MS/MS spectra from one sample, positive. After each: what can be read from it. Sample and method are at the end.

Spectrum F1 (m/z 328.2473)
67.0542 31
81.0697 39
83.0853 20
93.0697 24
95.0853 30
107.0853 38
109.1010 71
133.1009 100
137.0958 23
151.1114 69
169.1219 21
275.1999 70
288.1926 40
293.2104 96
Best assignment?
Ion C18H34NO4+, likely [M+NH4]+ of C18H30O4; structure open. RT 6.3 min.
Annotated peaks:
  m/z 67.0542 C5H7+
  m/z 81.0697 C6H9+
  m/z 83.0853 C6H11+
  m/z 93.0697 C7H9+
  m/z 95.0853 C7H11+
  m/z 107.0853 C8H11+
  m/z 109.1010 C8H13+
  m/z 133.1009 C10H13+ (C8H21NO4 lost)
  m/z 137.0958 C9H13O+ (C9H21NO3 lost)
  m/z 151.1114 C10H15O+ (C8H19NO3 lost)
  m/z 169.1219 C10H17O2+ (C8H17NO2 lost)
  m/z 275.1999 C18H27O2+ (2 H2O + NH3 lost)
  m/z 293.2104 C18H29O3+ (H2O + NH3 lost)

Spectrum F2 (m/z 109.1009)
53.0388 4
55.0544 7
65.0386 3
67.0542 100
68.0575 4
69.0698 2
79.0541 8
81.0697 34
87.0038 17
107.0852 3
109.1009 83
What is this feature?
Ion formula C8H13+; adduct and structure open. RT 6.4 min.
Annotated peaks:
  m/z 55.0544 C4H7+ (C4H6 lost)
  m/z 67.0542 C5H7+ (C3H6 lost)
  m/z 79.0541 C6H7+ (C2H6 lost)
  m/z 81.0697 C6H9+ (C2H4 lost)
  m/z 109.1009 C8H13+ (precursor)

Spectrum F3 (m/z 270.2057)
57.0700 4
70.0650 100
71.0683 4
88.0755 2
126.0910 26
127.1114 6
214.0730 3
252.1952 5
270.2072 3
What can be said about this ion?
Ion C15H28NO3+, likely [M+H]+ of C15H27NO3; structure open. RT 6.4 min.
Annotated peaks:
  m/z 70.0650 C4H8N+
  m/z 126.0910 C7H12NO+ (C8H16O2 lost)
  m/z 127.1114 C8H15O+ (C7H13NO2 lost)
  m/z 252.1952 C15H26NO2+ (H2O lost)
  m/z 270.2072 C15H28NO3+ (precursor)

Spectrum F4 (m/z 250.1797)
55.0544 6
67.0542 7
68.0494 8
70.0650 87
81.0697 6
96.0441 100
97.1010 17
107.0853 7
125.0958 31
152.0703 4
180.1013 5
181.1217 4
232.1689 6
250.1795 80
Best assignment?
Ion formula C15H24NO2+; adduct and structure open. Likely class: Organooxygen compounds. RT 6.4 min.
Annotated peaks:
  m/z 55.0544 C4H7+ (C11H17NO2 lost)
  m/z 67.0542 C5H7+ (C10H17NO2 lost)
  m/z 68.0494 C4H6N+ (C11H18O2 lost)
  m/z 70.0650 C4H8N+ (C11H16O2 lost)
  m/z 81.0697 C6H9+ (C9H15NO2 lost)
  m/z 96.0441 C5H6NO+ (C10H18O lost)
  m/z 97.1010 C7H13+ (C8H11NO2 lost)
  m/z 107.0853 C8H11+ (C7H13NO2 lost)
  m/z 125.0958 C8H13O+ (C7H11NO lost)
  m/z 180.1013 C10H14NO2+ (C5H10 lost)
  m/z 232.1689 C15H22NO+ (H2O lost)
  m/z 250.1795 C15H24NO2+ (precursor)

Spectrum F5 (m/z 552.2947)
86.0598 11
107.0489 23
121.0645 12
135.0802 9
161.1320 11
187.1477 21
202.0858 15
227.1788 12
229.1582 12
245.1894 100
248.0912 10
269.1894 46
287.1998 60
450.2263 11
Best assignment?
Best ion formula, uncertain: C32H42NO7+. Another ion of the same compound would help confirm this. RT 6.4 min.
Annotated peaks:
  m/z 86.0598 C4H8NO+
  m/z 107.0489 C7H7O+
  m/z 121.0645 C8H9O+
  m/z 135.0802 C9H11O+
  m/z 161.1320 C12H17+
  m/z 187.1477 C14H19+
  m/z 202.0858 C12H12NO2+
  m/z 227.1788 C17H23+
  m/z 229.1582 C16H21O+
  m/z 245.1894 C17H25O+
  m/z 248.0912 C13H14NO4+
  m/z 269.1894 C19H25O+
  m/z 287.1998 C19H27O2+
  m/z 450.2263 C27H32NO5+ (C5H10O2 lost)

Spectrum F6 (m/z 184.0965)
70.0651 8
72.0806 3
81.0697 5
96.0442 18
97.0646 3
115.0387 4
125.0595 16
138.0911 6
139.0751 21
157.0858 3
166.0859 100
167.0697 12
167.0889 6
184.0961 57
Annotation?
Ion C9H14NO3+, likely [M+H]+ of C9H13NO3; structure open. RT 6.5 min.
Annotated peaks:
  m/z 70.0651 C4H8N+ (C5H6O3 lost)
  m/z 81.0697 C6H9+ (C3H5NO3 lost)
  m/z 96.0442 C5H6NO+ (C4H8O2 lost)
  m/z 115.0387 C5H7O3+ (C4H7N lost)
  m/z 125.0595 C7H9O2+ (C2H5NO lost)
  m/z 138.0911 C8H12NO+ (CH2O2 lost)
  m/z 139.0751 C8H11O2+ (CH3NO lost)
  m/z 166.0859 C9H12NO2+ (H2O lost)
  m/z 167.0697 C9H11O3+ (NH3 lost)
  m/z 184.0961 C9H14NO3+ (precursor)
Ranked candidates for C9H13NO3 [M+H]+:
  3-Aipta, CC(=O)C1=C(O)C(C(C)C)NC1=O, p=0.16
  something else, p=0.84

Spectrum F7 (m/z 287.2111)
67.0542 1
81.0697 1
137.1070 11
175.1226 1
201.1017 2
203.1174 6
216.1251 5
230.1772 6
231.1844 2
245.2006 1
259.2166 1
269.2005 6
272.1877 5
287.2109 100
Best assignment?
Ion formula C18H27N2O+; adduct and structure open. RT 6.5 min.
Annotated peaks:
  m/z 67.0542 C5H7+
  m/z 81.0697 C6H9+
  m/z 137.1070 C8H13N2+ (C10H14O lost)
  m/z 175.1226 C11H15N2+ (C7H12O lost)
  m/z 201.1017 C12H13N2O+ (C6H14 lost)
  m/z 203.1174 C12H15N2O+ (C6H12 lost)
  m/z 216.1251 C13H16N2O+•
  m/z 230.1772 C15H22N2+•
  m/z 231.1844 C15H23N2+ (C3H4O lost)
  m/z 245.2006 C16H25N2+ (C2H2O lost)
  m/z 259.2166 C17H27N2+ (CO lost)
  m/z 269.2005 C18H25N2+ (H2O lost)
  m/z 272.1877 C17H24N2O+•
  m/z 287.2109 C18H27N2O+ (precursor)

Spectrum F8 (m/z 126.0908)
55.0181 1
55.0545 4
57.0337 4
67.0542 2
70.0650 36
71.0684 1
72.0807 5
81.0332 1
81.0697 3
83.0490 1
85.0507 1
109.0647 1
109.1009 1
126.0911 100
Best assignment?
Ion formula C7H12NO+; adduct and structure open. Possibly formed in the source. RT 6.5 min.
Annotated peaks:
  m/z 55.0545 C4H7+ (C3H5NO lost)
  m/z 57.0337 C3H5O+ (C4H7N lost)
  m/z 67.0542 C5H7+ (C2H5NO lost)
  m/z 70.0650 C4H8N+ (C3H4O lost)
  m/z 72.0807 C4H10N+ (C3H2O lost)
  m/z 81.0697 C6H9+ (CH3NO lost)
  m/z 126.0911 C7H12NO+ (precursor)

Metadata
Species named by the depositors: Alternaria
MS platform: Q Exactive
Material: fungal culture extract
Extract: ethyl acetate
Time: 3 weeks
Method: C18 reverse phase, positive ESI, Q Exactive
Data set: Chemical and Genetic Fungal Diversity
